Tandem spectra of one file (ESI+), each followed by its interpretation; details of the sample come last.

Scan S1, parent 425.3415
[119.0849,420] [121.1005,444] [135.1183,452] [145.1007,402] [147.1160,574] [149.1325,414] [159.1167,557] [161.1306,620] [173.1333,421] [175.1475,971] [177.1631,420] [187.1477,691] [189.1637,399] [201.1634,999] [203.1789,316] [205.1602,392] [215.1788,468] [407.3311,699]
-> The ion is C29H45O2+. Confidence 1.00. RT = 8.4 min.
Assigned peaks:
119.0849: C9H11+
121.1005: C9H13+
145.1007: C11H13+
147.1160: C11H15+
149.1325: C11H17+
159.1167: C12H15+
173.1333: C13H17+
175.1475: C13H19+
177.1631: C13H21+
187.1477: C14H19+
189.1637: C14H21+
201.1634: C15H21+
203.1789: C15H23+
215.1788: C16H23+
407.3311: C29H43O+ loss of H2O

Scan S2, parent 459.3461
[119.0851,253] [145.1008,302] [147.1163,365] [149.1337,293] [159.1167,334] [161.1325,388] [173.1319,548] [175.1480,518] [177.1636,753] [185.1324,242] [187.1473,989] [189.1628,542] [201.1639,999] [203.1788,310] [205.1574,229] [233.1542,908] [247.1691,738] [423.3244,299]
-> Ion C29H47O4+, likely [M+H]+ of C29H46O4; structure open. Class: Prenol lipids. Confidence 0.99. RT = 6.6 min.
Assigned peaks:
119.0851: C9H11+
145.1008: C11H13+
147.1163: C11H15+
159.1167: C12H15+
161.1325: C12H17+
173.1319: C13H17+
175.1480: C13H19+
177.1636: C13H21+
185.1324: C14H17+
187.1473: C14H19+
189.1628: C14H21+
201.1639: C15H21+
203.1788: C15H23+
233.1542: C15H21O2+
247.1691: C16H23O2+
423.3244: C29H43O2+ loss of 2 H2O

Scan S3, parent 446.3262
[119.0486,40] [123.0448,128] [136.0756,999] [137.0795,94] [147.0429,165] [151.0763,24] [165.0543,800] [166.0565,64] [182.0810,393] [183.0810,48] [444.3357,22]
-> The ion is C27H44NO4+. Class: Carboxylic acids and derivatives. Confidence 1.00. RT = 7.6 min.
Assigned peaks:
123.0448: C7H7O2+
136.0756: C8H10NO+
165.0543: C9H9O3+
182.0810: C9H12NO3+
183.0810: C13H11O+

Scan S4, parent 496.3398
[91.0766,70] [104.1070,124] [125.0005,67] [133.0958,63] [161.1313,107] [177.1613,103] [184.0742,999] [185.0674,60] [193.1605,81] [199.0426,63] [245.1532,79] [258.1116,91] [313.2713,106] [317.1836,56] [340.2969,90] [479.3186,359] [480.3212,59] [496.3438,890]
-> Level 3: LPC 16:0 | C24H50NO7P | [M+H]+. Branching and the place of the chain on the backbone are not determined. RT = 6.6 min.
Assigned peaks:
104.1070: C5H14NO+
125.0005: C2H6O4P+
184.0742: C5H15NO4P+
245.1532: C16H21O2+
496.3438: C24H51NO7P+ (precursor)

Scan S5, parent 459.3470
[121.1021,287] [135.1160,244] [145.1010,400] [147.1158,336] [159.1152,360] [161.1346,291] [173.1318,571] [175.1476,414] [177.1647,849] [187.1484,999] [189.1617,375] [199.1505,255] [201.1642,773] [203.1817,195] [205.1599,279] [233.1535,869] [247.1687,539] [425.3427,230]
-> Ion C29H47O4+, likely [M+H]+ of C29H46O4; structure open. Class: Prenol lipids. Confidence 0.97. RT = 6.7 min.
Assigned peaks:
121.1021: C9H13+
135.1160: C10H15+
145.1010: C11H13+
147.1158: C11H15+
173.1318: C13H17+
175.1476: C13H19+
177.1647: C13H21+
187.1484: C14H19+
201.1642: C15H21+
233.1535: C15H21O2+
247.1687: C16H23O2+

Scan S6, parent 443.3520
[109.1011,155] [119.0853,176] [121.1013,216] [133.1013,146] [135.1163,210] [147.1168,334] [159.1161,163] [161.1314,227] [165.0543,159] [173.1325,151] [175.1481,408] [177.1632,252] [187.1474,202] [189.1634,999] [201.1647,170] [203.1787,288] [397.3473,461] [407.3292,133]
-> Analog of Hederagenin (CC1(C)CCC2(C(=O)O)CCC3(C)C(=CCC4C5(C)CCC(O)C(C)(CO)C5CCC43C)C2C1); mass difference -30.0106, -CH2O. Formula C29H46O3, [M+H]+. The formula is firmer than the structure. RT = 7.7 min.
Assigned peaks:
109.1011: C8H13+
119.0853: C9H11+
121.1013: C9H13+
133.1013: C10H13+
135.1163: C10H15+
147.1168: C11H15+
159.1161: C12H15+
173.1325: C13H17+
175.1481: C13H19+
177.1632: C13H21+
187.1474: C14H19+
189.1634: C14H21+
203.1787: C15H23+
397.3473: C28H45O+ loss of CH2O2

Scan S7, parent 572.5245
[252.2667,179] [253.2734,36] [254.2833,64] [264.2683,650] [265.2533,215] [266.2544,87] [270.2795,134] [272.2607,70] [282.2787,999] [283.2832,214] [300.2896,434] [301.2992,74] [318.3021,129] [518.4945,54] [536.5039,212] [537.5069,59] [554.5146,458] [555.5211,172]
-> Ion C34H70NO5+, likely [M+H]+ of C34H69NO5; structure open. Confidence 0.98. RT = 9.8 min.
Assigned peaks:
254.2833: C17H36N+
264.2683: C18H34N+
265.2533: C18H33O+
270.2795: C17H36NO+
282.2787: C18H36NO+
300.2896: C18H38NO2+
518.4945: C34H64NO2+ loss of 3 H2O
536.5039: C34H66NO3+ loss of 2 H2O
554.5146: C34H68NO4+ loss of H2O

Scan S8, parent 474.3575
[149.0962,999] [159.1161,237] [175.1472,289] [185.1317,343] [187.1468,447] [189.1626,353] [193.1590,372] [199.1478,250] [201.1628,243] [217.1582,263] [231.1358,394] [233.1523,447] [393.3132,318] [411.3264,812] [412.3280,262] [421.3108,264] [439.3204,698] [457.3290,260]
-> Ion C29H48NO4+, likely [M+NH4]+ of C29H44O4; structure open. Confidence 0.98. RT = 6.4 min.
Chance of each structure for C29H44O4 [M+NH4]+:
CC(C)=CCCC1=C2C(CC3(C)C2CC(O)C2C4(C)CCC(O)C(C)C4CCC23C)OC1=O 6%
30-Norhederagenin, C=C1CCC2(C(=O)O)CCC3(C)C(=CCC4C5(C)CCC(O)C(C)(CO)C5CCC43C)C2C1 3%
CC1CCCC2(C(=O)O)CCC3(C)C(=CCC4C5(C)CC(=O)C(O)C(C)(C)C5CCC43C)C12 3%
something else 88%
Assigned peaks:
149.0962: C10H13O+
159.1161: C12H15+
175.1472: C13H19+
185.1317: C14H17+
193.1590: C13H21O+
199.1478: C15H19+
201.1628: C15H21+
217.1582: C15H21O+
411.3264: C28H43O2+ loss of CH5NO2
421.3108: C29H41O2+ loss of 2 H2O + NH3
439.3204: C29H43O3+ loss of H2O + NH3

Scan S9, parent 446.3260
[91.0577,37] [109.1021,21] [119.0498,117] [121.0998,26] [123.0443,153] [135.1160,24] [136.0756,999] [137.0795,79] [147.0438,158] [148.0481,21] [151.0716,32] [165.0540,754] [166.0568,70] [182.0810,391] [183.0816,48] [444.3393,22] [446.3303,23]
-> The ion is C27H44NO4+. Class: Carboxylic acids and derivatives. Confidence 1.00. RT = 7.6 min.
Assigned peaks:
119.0498: C8H7O+
123.0443: C7H7O2+
136.0756: C8H10NO+
147.0438: C9H7O2+
165.0540: C9H9O3+
182.0810: C9H12NO3+
446.3303: C27H44NO4+ (precursor)

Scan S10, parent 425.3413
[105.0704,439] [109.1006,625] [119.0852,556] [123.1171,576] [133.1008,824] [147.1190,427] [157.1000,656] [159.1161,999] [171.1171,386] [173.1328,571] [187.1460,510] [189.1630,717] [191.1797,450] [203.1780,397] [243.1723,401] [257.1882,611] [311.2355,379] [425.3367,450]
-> The ion is C29H45O2+. Confidence 1.00. RT = 7.7 min.
Assigned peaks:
105.0704: C8H9+
109.1006: C8H13+
119.0852: C9H11+
123.1171: C9H15+
133.1008: C10H13+
159.1161: C12H15+
171.1171: C13H15+
173.1328: C13H17+
189.1630: C14H21+
191.1797: C14H23+
425.3367: C29H45O2+ (precursor)

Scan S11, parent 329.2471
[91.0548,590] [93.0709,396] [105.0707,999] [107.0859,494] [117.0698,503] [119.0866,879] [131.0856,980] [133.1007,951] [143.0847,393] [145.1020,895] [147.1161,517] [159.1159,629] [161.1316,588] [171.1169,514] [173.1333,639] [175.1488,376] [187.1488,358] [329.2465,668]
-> The ion is C22H33O2+. Class: Fatty Acyls. Confidence 1.00. RT = 7.8 min.
Assigned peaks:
91.0548: C7H7+
105.0707: C8H9+
107.0859: C8H11+
117.0698: C9H9+
131.0856: C10H11+
133.1007: C10H13+
143.0847: C11H11+
145.1020: C11H13+
147.1161: C11H15+
159.1159: C12H15+
161.1316: C12H17+
171.1169: C13H15+
173.1333: C13H17+
175.1488: C13H19+
187.1488: C14H19+
329.2465: C22H33O2+ (precursor)

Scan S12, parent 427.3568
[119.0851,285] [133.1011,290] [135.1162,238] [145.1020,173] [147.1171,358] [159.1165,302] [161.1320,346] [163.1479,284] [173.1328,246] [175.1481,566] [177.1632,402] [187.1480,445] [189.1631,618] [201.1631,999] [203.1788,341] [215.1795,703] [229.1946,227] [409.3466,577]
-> The ion is C29H47O2+. Confidence 1.00. RT = 8.2 min.
Assigned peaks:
119.0851: C9H11+
133.1011: C10H13+
135.1162: C10H15+
145.1020: C11H13+
147.1171: C11H15+
159.1165: C12H15+
161.1320: C12H17+
163.1479: C12H19+
173.1328: C13H17+
175.1481: C13H19+
177.1632: C13H21+
187.1480: C14H19+
189.1631: C14H21+
201.1631: C15H21+
203.1788: C15H23+
215.1795: C16H23+
229.1946: C17H25+
409.3466: C29H45O+ loss of H2O

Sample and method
Sample origin: Mus musculus
Acquired on: impact
Extract: methanol-water (1:1)
Method: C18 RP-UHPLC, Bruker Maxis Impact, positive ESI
Health: healthy
Material: caecum tissue
Data set: SEED Grants - Intestinal FXR agonism protects against colon cancer via secondary metabolites communication
